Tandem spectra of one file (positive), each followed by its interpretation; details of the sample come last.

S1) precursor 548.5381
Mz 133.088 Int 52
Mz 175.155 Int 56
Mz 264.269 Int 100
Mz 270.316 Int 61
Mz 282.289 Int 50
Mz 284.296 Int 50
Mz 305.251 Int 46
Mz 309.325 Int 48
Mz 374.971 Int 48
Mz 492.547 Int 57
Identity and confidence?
Cer 18:1;O2/18:0, C36H71NO3, [M+H-H2O]+; ceramide by its class-specific fragments. Observed at 711 s.
Fragment ions: 492.547 C34H70N+ loss of C2O2; 284.296 C18H38NO+; 270.316 C18H40N+; 264.269 C18H34N+

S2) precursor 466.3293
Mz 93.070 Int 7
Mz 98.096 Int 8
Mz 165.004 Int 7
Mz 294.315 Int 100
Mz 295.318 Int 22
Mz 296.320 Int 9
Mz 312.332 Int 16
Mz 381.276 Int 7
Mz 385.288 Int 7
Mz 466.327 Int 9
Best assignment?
Ion formula C23H49NO6P+; adduct and structure open. Likely class: Glycerophospholipids. Observed at 461 s.
Fragment ions: 466.327 C23H49NO6P+ (precursor); 385.288 C22H42O3P+ loss of CH7NO3; 381.276 C19H42O5P+ loss of C4H7NO; 294.315 C20H40N+; 98.096 C6H12N+; 93.070 C7H9+

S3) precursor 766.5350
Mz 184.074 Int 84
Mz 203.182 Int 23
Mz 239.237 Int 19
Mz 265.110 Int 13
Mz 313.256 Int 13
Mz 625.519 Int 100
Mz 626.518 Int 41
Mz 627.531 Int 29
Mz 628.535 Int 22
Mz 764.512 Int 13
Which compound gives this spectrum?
Ion formula C43H77NO8P+; adduct and structure open. Likely class: Glycerophospholipids. Observed at 621 s.
Fragment ions: 627.531 C41H71O4+; 625.519 C41H69O4+; 265.110 C17H15NO2+•; 239.237 C16H31O+

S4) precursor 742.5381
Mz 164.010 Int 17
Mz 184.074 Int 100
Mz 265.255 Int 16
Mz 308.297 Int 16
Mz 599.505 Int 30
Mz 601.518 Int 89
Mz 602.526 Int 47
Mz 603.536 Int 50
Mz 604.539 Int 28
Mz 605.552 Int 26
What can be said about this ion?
Ion formula C41H77NO8P+; adduct and structure open. Likely class: Glycerophospholipids. Observed at 605 s.
Fragment ions: 605.552 C39H73O4+; 603.536 C39H71O4+; 602.526 C35H73NO4P+; 601.518 C39H69O4+; 599.505 C39H67O4+; 184.074 C5H15NO4P+; 164.010 C4H7NO4P+

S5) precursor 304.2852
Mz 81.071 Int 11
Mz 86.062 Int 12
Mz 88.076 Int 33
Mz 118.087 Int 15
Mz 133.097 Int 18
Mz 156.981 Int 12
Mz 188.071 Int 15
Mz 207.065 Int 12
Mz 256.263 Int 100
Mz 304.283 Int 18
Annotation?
Ion formula C17H38NO3+; adduct and structure open. Observed at 357 s.
Fragment ions: 304.283 C17H38NO3+ (precursor); 256.263 C16H34NO+ loss of CH4O2; 88.076 C4H10NO+; 81.071 C6H9+

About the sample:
Source: Pseudomonas aeruginosa
Instrument: maXis
Sample metadata: strain: PACF09; treatment: no bicarbonate (control)
Study: Bicarbonate and Pseudomonas 3D
MassIVE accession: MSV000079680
